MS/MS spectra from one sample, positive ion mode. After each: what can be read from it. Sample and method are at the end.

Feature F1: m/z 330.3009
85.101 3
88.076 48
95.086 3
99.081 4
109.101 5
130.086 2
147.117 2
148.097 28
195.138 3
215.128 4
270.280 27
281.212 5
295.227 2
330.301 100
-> Ion formula C19H40NO3+; adduct and structure open. Estimated probability 0.99. Elutes at 10.0 min.
Assigned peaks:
  85.101 C6H13+
  88.076 C4H10NO+
  95.086 C7H11+
  99.081 C6H11O+
  109.101 C8H13+
  130.086 C6H12NO2+
  147.117 C11H15+
  148.097 C6H14NO3+
  270.280 C17H36NO+ loss of C2H4O2
  330.301 precursor

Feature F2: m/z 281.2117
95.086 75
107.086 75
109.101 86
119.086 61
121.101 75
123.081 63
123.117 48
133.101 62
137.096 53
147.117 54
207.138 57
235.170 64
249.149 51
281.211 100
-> Ion formula C17H29O3+; adduct and structure open. Estimated probability 0.99. Elutes at 9.8 min.
Assigned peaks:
  95.086 C7H11+
  107.086 C8H11+
  109.101 C8H13+
  119.086 C9H11+
  123.117 C9H15+
  137.096 C9H13O+
  147.117 C11H15+
  207.138 C13H19O2+ loss of C4H10O
  235.170 C15H23O2+ loss of C2H6O
  281.211 precursor

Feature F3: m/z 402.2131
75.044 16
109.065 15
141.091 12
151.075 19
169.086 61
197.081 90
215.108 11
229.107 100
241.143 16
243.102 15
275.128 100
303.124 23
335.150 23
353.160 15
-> C19H32NO8+; most likely C19H28O8 as [M+NH4]+. No structure assigned. Estimated probability 0.96. Elutes at 9.2 min.
Assigned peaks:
  75.044 C3H7O2+
  109.065 C7H9O+
  141.091 C8H13O2+
  151.075 C9H11O2+
  169.086 C9H13O3+
  197.081 C10H13O4+
  215.108 C14H15O2+
  229.107 C11H17O5+
  241.143 C13H21O4+
  275.128 C16H19O4+
  335.150 C18H23O6+ loss of CH9NO2
  353.160 C18H25O7+ loss of CH7NO

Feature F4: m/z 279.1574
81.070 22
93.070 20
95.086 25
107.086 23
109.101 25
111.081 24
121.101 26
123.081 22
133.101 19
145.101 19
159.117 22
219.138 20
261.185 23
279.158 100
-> Ion formula C14H24NaO4+; adduct and structure open. This ion alone may not settle the call. Estimated probability 0.96. Elutes at 9.6 min.
Assigned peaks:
  81.070 C6H9+
  93.070 C7H9+
  95.086 C7H11+
  107.086 C8H11+
  109.101 C8H13+
  111.081 C7H11O+
  145.101 C11H13+
  159.117 C12H15+
  219.138 C14H19O2+ loss of H5NaO2
  279.158 precursor

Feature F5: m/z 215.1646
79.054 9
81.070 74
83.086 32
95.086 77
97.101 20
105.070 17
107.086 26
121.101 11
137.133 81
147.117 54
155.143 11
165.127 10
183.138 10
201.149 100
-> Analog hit: 3-hydroxy-8-undecenoic acid | CCC=CCCCCC(O)CC(=O)O | [M+H]+ | delta +14.0157 | +CH2. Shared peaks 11, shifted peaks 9. That gives C12H22O3 ([M+H]+). The scaffold is a hypothesis. Elutes at 9.4 min.
Assigned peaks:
  79.054 C6H7+
  81.070 C6H9+
  83.086 C6H11+
  95.086 C7H11+
  97.101 C7H13+
  105.070 C8H9+
  107.086 C8H11+
  137.133 C10H17+ loss of C2H6O3
  147.117 C11H15+ loss of CH8O3
  155.143 C10H19O+ loss of C2H4O2
  165.127 C11H17O+ loss of CH6O2
  183.138 C11H19O2+ loss of CH4O
  201.149 C11H21O3+ loss of CH2

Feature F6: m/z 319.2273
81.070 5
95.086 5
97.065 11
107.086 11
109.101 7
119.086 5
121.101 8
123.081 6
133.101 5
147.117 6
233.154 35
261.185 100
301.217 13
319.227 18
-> Ion formula C20H31O3+; adduct and structure open. Estimated probability 1.00. Elutes at 9.9 min.
Assigned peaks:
  81.070 C6H9+
  95.086 C7H11+
  97.065 C6H9O+
  107.086 C8H11+
  109.101 C8H13+
  119.086 C9H11+
  147.117 C11H15+
  233.154 C15H21O2+ loss of C5H10O
  261.185 C17H25O2+ loss of C3H6O
  301.217 C20H29O2+ loss of H2O
  319.227 precursor

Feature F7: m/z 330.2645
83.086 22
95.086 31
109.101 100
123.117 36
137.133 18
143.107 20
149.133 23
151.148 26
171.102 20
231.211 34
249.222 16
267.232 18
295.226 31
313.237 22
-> C18H36NO4+; most likely C18H32O4 as [M+NH4]+. No structure assigned. Estimated probability 0.98. Elutes at 9.7 min.
Assigned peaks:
  83.086 C6H11+
  95.086 C7H11+
  109.101 C8H13+
  123.117 C9H15+
  137.133 C10H17+
  143.107 C8H15O2+
  149.133 C11H17+
  151.148 C11H19+
  171.102 C9H15O3+
  231.211 C17H27+ loss of CH9NO4
  249.222 C17H29O+ loss of CH7NO3
  267.232 C17H31O2+ loss of CH5NO2
  295.226 C18H31O3+ loss of H2O + NH3
  313.237 C18H33O4+ loss of NH3

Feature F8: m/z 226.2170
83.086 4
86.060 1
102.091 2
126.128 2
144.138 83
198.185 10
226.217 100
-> Ion formula C14H28NO+; adduct and structure open. Estimated probability 1.00. Elutes at 9.9 min.
Assigned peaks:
  83.086 C6H11+
  144.138 C8H18NO+ loss of C6H10
  198.185 C12H24NO+ loss of C2H4
  226.217 precursor

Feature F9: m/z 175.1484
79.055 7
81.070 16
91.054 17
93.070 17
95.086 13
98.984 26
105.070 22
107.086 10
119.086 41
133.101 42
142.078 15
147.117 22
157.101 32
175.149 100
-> Ion formula C13H19+; adduct and structure open. Estimated probability 0.98. Elutes at 9.4 min.
Assigned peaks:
  79.055 C6H7+ loss of C7H12
  81.070 C6H9+ loss of C7H10
  91.054 C7H7+ loss of C6H12
  93.070 C7H9+ loss of C6H10
  95.086 C7H11+ loss of C6H8
  105.070 C8H9+ loss of C5H10
  107.086 C8H11+ loss of C5H8
  119.086 C9H11+ loss of C4H8
  147.117 C11H15+ loss of C2H4
  175.149 precursor
Chance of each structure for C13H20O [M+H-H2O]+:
  Ionone, CC(=O)C=CC1C(C)=CCCC1(C)C, p=0.10
  2,4,7-Tridecatrienal, CCCCCC=CCC=CC=CC=O, p=0.06
  CCC=CC=CC=CC=CC(O)CC (in silico), p=0.04
  6-prop-1-en-2-yl-2,3,4,4a,5,6,7,8-octahydronaphthalen-2-ol, C=C(C)C1CCC2=CC(O)CCC2C1, p=0.04
  C=CC=CCC(O)C=CC=CCCC (in silico), p=0.03
  none of these, p=0.73

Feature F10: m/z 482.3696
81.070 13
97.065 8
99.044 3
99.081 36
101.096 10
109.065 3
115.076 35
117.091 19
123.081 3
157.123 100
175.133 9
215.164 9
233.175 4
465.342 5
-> C24H52NO8+; most likely C24H48O8 as [M+NH4]+. No structure assigned. Estimated probability 0.94. Elutes at 9.7 min.
Assigned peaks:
  81.070 C6H9+
  97.065 C6H9O+
  99.081 C6H11O+
  101.096 C6H13O+
  115.076 C6H11O2+
  117.091 C6H13O2+
  157.123 C9H17O2+
  175.133 C9H19O3+
  215.164 C12H23O3+
  465.342 C24H49O8+ loss of NH3

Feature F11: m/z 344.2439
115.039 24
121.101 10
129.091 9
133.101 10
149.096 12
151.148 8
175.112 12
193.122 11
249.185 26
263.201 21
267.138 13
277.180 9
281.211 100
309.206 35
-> C18H34NO5+; most likely C18H30O5 as [M+NH4]+. No structure assigned. Estimated probability 0.99. Elutes at 9.8 min.
Assigned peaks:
  115.039 C5H7O3+
  129.091 C7H13O2+
  149.096 C10H13O+
  151.148 C11H19+
  175.112 C12H15O+
  249.185 C16H25O2+ loss of C2H9NO3
  263.201 C17H27O2+ loss of CH7NO3
  277.180 C17H25O3+ loss of CH9NO2
  281.211 C17H29O3+ loss of CH5NO2
  309.206 C18H29O4+ loss of H2O + NH3

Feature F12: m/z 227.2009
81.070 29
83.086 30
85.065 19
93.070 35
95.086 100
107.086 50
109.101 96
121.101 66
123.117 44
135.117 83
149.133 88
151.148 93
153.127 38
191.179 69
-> Ion formula C14H27O2+; adduct and structure open. Estimated probability 1.00. Elutes at 9.7 min.
Assigned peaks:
  81.070 C6H9+
  83.086 C6H11+
  85.065 C5H9O+
  93.070 C7H9+
  95.086 C7H11+
  107.086 C8H11+
  109.101 C8H13+
  123.117 C9H15+
  149.133 C11H17+ loss of C3H10O2
  151.148 C11H19+ loss of C3H8O2
  153.127 C10H17O+ loss of C4H10O
  191.179 C14H23+ loss of 2 H2O

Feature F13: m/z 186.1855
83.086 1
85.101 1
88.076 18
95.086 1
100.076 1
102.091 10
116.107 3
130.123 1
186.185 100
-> C11H24NO+; most likely C11H23NO as [M+H]+. No structure assigned. Estimated probability 1.00. Elutes at 9.7 min.
Assigned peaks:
  83.086 C6H11+
  85.101 C6H13+
  88.076 C4H10NO+ loss of C7H14
  95.086 C7H11+ loss of C4H13NO
  100.076 C5H10NO+ loss of C6H14
  102.091 C5H12NO+ loss of C6H12
  116.107 C6H14NO+ loss of C5H10
  130.123 C7H16NO+ loss of C4H8
  186.185 precursor
Chance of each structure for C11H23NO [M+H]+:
  undecanamide, CCCCCCCCCCC(N)=O, p=0.49
  none of these, p=0.51

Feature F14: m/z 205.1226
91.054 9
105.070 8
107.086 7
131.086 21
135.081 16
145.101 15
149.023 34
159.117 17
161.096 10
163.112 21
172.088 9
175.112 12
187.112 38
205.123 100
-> Ion formula C13H17O2+; adduct and structure open. Estimated probability 0.99. Elutes at 9.5 min.
Assigned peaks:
  91.054 C7H7+
  105.070 C8H9+
  107.086 C8H11+ loss of C5H6O2
  131.086 C10H11+ loss of C3H6O2
  145.101 C11H13+ loss of C2H4O2
  159.117 C12H15+ loss of CH2O2
  161.096 C11H13O+ loss of C2H4O
  163.112 C11H15O+ loss of C2H2O
  172.088 C12H12O+•
  175.112 C12H15O+ loss of CH2O
  187.112 C13H15O+ loss of H2O
  205.123 precursor

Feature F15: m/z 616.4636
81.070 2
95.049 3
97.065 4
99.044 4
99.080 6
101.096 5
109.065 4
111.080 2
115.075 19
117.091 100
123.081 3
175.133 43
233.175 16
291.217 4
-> [M+NH4]+ of C30H62O11: PPG (10), CC(O)COC(C)COC(C)COC(C)COC(C)COC(C)COC(C)COC(C)COC(C)COC(C)CO, or an isomer much like it. Class: Organooxygen compounds. Estimated probability 0.92. Elutes at 9.2 min.
Assigned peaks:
  99.080 C6H11O+
  101.096 C6H13O+
  109.065 C7H9O+
  115.075 C6H11O2+
  117.091 C6H13O2+
  175.133 C9H19O3+
  233.175 C12H25O4+
  291.217 C15H31O5+
Chance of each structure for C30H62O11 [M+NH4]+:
  PPG (10), CC(O)COC(C)COC(C)COC(C)COC(C)COC(C)COC(C)COC(C)COC(C)COC(C)CO, p=0.47
  CC(O)COC(C)COC(C)COC(C)COC(C)COCC(C)OCC(C)OCC(C)OCC(C)OCC(C)O, p=0.10
  none of these, p=0.43

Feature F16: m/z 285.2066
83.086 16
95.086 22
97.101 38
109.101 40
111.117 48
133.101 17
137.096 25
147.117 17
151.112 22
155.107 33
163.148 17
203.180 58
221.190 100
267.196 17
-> Ion formula C16H29O4+; adduct and structure open. Estimated probability 0.99. Elutes at 9.3 min.
Assigned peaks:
  83.086 C6H11+
  95.086 C7H11+
  97.101 C7H13+
  109.101 C8H13+
  111.117 C8H15+
  137.096 C9H13O+
  147.117 C11H15+
  151.112 C10H15O+
  155.107 C9H15O2+
  163.148 C12H19+
  203.180 C15H23+ loss of CH6O4
  221.190 C15H25O+ loss of CH2O2 + H2O
  267.196 C16H27O3+ loss of H2O

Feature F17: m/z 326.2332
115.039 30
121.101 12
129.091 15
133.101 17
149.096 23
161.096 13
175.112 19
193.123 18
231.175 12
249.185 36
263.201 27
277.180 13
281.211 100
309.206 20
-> Ion formula C18H32NO4+; adduct and structure open. Estimated probability 0.98. Elutes at 9.5 min.
Assigned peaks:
  115.039 C5H7O3+
  129.091 C7H13O2+
  149.096 C10H13O+
  161.096 C11H13O+
  175.112 C12H15O+
  193.123 C12H17O2+
  231.175 C16H23O+ loss of C2H9NO3
  249.185 C16H25O2+ loss of C2H7NO2
  263.201 C17H27O2+ loss of CH5NO2
  277.180 C17H25O3+ loss of CH7NO
  281.211 C17H29O3+ loss of CH3NO
  309.206 C18H29O4+ loss of NH3

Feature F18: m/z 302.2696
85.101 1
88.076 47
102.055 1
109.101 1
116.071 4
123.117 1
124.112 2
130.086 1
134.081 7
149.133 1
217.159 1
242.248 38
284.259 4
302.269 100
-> Ion formula C17H36NO3+; adduct and structure open. Estimated probability 1.00. Elutes at 9.5 min.
Assigned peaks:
  88.076 C4H10NO+
  116.071 C5H10NO2+
  124.112 C8H14N+
  134.081 C5H12NO3+
  242.248 C15H32NO+ loss of C2H4O2
  284.259 C17H34NO2+ loss of H2O
  302.269 precursor

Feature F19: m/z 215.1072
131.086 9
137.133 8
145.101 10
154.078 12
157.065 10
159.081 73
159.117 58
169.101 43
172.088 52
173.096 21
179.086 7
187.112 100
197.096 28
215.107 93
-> Ion formula C14H15O2+; adduct and structure open. Estimated probability 1.00. Elutes at 9.3 min.
Assigned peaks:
  131.086 C10H11+ loss of C4H4O2
  145.101 C11H13+ loss of C3H2O2
  154.078 C12H10+•
  157.065 C11H9O+ loss of C3H6O
  159.081 C11H11O+ loss of C3H4O
  159.117 C12H15+ loss of C2O2
  169.101 C13H13+ loss of CH2O2
  172.088 C12H12O+•
  173.096 C12H13O+ loss of C2H2O
  179.086 C14H11+ loss of 2 H2O
  187.112 C13H15O+ loss of CO
  197.096 C14H13O+ loss of H2O
  215.107 precursor

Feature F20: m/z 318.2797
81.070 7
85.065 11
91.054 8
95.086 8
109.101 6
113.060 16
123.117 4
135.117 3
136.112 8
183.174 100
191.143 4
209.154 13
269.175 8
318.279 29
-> Ion formula C21H36NO+; adduct and structure open. Estimated probability 0.97. Elutes at 9.5 min.
Assigned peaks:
  81.070 C6H9+
  85.065 C5H9O+
  91.054 C7H7+
  95.086 C7H11+
  109.101 C8H13+
  123.117 C9H15+
  136.112 C9H14N+
  183.174 C12H23O+
  191.143 C13H19O+
  318.279 precursor

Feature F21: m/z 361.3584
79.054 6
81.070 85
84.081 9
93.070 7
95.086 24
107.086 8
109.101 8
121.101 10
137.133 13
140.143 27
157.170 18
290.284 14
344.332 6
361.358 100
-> C24H45N2+; most likely C24H44N2 as [M+H]+. No structure assigned. Estimated probability 0.95. Elutes at 9.5 min.
Assigned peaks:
  79.054 C6H7+
  81.070 C6H9+
  84.081 C5H10N+
  93.070 C7H9+
  95.086 C7H11+
  107.086 C8H11+
  109.101 C8H13+
  137.133 C10H17+
  140.143 C9H18N+
  157.170 C9H21N2+
  290.284 C20H36N+ loss of C4H9N
  344.332 C24H42N+ loss of NH3
  361.358 precursor
Chance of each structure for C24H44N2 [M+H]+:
  CC(C)=CCCC(C)=CCCC(C)=CCN(CC=C(C)C)CCCCN (in silico), p=0.21
  none of these, p=0.79

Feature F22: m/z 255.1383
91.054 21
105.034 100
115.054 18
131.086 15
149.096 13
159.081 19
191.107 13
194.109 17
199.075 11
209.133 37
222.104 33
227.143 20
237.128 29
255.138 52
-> Ion formula C17H19O2+; adduct and structure open. Estimated probability 1.00. Elutes at 9.9 min.
Assigned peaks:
  91.054 C7H7+
  105.034 C7H5O+
  115.054 C9H7+
  131.086 C10H11+
  149.096 C10H13O+
  159.081 C11H11O+ loss of C6H8O
  191.107 C12H15O2+ loss of C5H4
  194.109 C15H14+•
  199.075 C13H11O2+ loss of C4H8
  209.133 C16H17+ loss of CH2O2
  222.104 C16H14O+•
  227.143 C16H19O+ loss of CO
  237.128 C17H17O+ loss of H2O
  255.138 precursor

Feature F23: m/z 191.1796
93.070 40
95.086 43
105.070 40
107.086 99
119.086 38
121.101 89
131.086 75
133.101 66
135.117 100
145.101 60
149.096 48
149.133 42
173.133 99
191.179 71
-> Ion formula C14H23+; adduct and structure open. Estimated probability 1.00. Elutes at 9.8 min.
Assigned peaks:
  93.070 C7H9+ loss of C7H14
  95.086 C7H11+ loss of C7H12
  105.070 C8H9+ loss of C6H14
  107.086 C8H11+ loss of C6H12
  119.086 C9H11+ loss of C5H12
  135.117 C10H15+ loss of C4H8
  149.133 C11H17+ loss of C3H6
  191.179 precursor

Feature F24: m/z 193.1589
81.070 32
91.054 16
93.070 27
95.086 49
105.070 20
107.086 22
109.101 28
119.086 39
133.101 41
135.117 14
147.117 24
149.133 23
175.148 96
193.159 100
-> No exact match. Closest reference: FA 14:1 ([M+H-H2O]+ 209.1900), shifted by -16.0313 (-CH4). (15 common, 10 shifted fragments) Ion formula C13H21O+. The link is tentative. Elutes at 9.4 min.
Assigned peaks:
  81.070 C6H9+
  91.054 C7H7+
  93.070 C7H9+
  95.086 C7H11+ loss of C6H10O
  105.070 C8H9+ loss of C5H12O
  107.086 C8H11+ loss of C5H10O
  109.101 C8H13+ loss of C5H8O
  119.086 C9H11+ loss of C4H10O
  135.117 C10H15+ loss of C3H6O
  147.117 C11H15+ loss of C2H6O
  149.133 C11H17+ loss of C2H4O
  175.148 C13H19+ loss of H2O
  193.159 precursor

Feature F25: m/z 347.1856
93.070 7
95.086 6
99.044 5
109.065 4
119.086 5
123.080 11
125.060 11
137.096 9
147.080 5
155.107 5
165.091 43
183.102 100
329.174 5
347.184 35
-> Ion formula C20H27O5+; adduct and structure open. Estimated probability 0.99. Elutes at 9.2 min.
Assigned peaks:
  93.070 C7H9+
  95.086 C7H11+
  99.044 C5H7O2+
  109.065 C7H9O+
  119.086 C9H11+
  125.060 C7H9O2+
  137.096 C9H13O+
  147.080 C10H11O+
  155.107 C9H15O2+
  165.091 C10H13O2+
  183.102 C10H15O3+
  329.174 C20H25O4+ loss of H2O
  347.184 precursor

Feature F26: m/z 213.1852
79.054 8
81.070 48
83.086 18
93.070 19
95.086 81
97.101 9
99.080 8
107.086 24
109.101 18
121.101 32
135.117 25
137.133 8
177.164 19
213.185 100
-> C13H25O2+; most likely C13H24O2 as [M+H]+. No structure assigned. Estimated probability 0.91. Elutes at 9.5 min.
Assigned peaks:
  79.054 C6H7+
  81.070 C6H9+
  83.086 C6H11+
  93.070 C7H9+
  95.086 C7H11+
  97.101 C7H13+
  99.080 C6H11O+
  107.086 C8H11+
  109.101 C8H13+
  135.117 C10H15+ loss of C3H10O2
  137.133 C10H17+ loss of C3H8O2
  177.164 C13H21+ loss of 2 H2O
  213.185 precursor

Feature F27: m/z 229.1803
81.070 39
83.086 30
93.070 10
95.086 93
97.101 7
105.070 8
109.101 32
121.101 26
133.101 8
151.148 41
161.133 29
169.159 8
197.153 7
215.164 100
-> C13H25O3+; most likely C13H24O3 as [M+H]+. No structure assigned. Class: Fatty Acyls. Estimated probability 0.99. Elutes at 9.9 min.
Assigned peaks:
  81.070 C6H9+
  83.086 C6H11+
  93.070 C7H9+
  95.086 C7H11+
  97.101 C7H13+
  105.070 C8H9+
  109.101 C8H13+
  151.148 C11H19+ loss of C2H6O3
  161.133 C12H17+ loss of CH8O3
  169.159 C11H21O+ loss of C2H4O2
  197.153 C12H21O2+ loss of CH4O
  215.164 C12H23O3+ loss of CH2

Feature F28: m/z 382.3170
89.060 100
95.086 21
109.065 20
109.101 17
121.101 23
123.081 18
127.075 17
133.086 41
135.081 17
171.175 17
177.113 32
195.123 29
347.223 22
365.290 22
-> C19H44NO6+; most likely C19H40O6 as [M+NH4]+. No structure assigned. Estimated probability 0.90. Elutes at 10.0 min.
Assigned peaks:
  89.060 C4H9O2+
  95.086 C7H11+
  109.065 C7H9O+
  109.101 C8H13+
  127.075 C7H11O2+
  171.175 C11H23O+
  177.113 C8H17O4+
  195.123 C8H19O5+
  365.290 C19H41O6+ loss of NH3
Chance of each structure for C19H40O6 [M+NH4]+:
  3,6,9,12,15-Pentaoxatetracosan-1-ol, CCCCCCCCCOCCOCCOCCOCCOCCO, p=0.31
  none of these, p=0.69

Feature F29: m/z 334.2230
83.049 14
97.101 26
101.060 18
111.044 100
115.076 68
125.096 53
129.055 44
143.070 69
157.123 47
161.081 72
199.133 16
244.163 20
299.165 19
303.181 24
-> C16H32NO6+; most likely C16H28O6 as [M+NH4]+. No structure assigned. Estimated probability 0.97. Elutes at 10.0 min.
Assigned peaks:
  83.049 C5H7O+
  97.101 C7H13+
  101.060 C5H9O2+
  111.044 C6H7O2+
  115.076 C6H11O2+
  125.096 C8H13O+
  129.055 C6H9O3+
  143.070 C7H11O3+
  157.123 C9H17O2+
  161.081 C7H13O4+
  199.133 C11H19O3+
  303.181 C15H27O6+ loss of CH5N

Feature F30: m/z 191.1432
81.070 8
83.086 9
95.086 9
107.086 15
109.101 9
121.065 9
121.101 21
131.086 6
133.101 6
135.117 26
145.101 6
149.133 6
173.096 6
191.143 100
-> Ion formula C13H19O+; adduct and structure open. Estimated probability 1.00. Elutes at 9.3 min.
Assigned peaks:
  81.070 C6H9+
  83.086 C6H11+
  95.086 C7H11+ loss of C6H8O
  107.086 C8H11+ loss of C5H8O
  109.101 C8H13+ loss of C5H6O
  121.065 C8H9O+ loss of C5H10
  131.086 C10H11+ loss of C3H8O
  135.117 C10H15+ loss of C3H4O
  145.101 C11H13+ loss of C2H6O
  149.133 C11H17+ loss of C2H2O
  191.143 precursor
Chance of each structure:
  4-[(E)-but-2-enylidene]-3,5,5-trimethylcyclohex-2-en-1-one, CC=CC=C1C(C)=CC(=O)CC1(C)C as [M+H]+, p=0.06
  4-Oxo-.beta.-isodamascol, C=C(C)C(O)C1=C(C)C(=O)CCC1(C)C as [M+H-H2O]+, p=0.04
  CC12C=CC(=O)CC1C(C)(C)C(O)CC2 as [M+H-H2O]+, p=0.03
  none of these, p=0.87

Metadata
Source given for the study: environmental samples
Acquired on: Q Exactive
Preparation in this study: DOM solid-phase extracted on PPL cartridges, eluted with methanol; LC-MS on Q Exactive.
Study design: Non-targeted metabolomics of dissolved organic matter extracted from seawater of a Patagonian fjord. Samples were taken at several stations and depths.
Sample: material: seawater dissolved organic matter (PPL extract); setting: water depth 2 m; extract: PPL solid-phase extraction, methanol
Title: DOM - Patagonia Fjord
Repository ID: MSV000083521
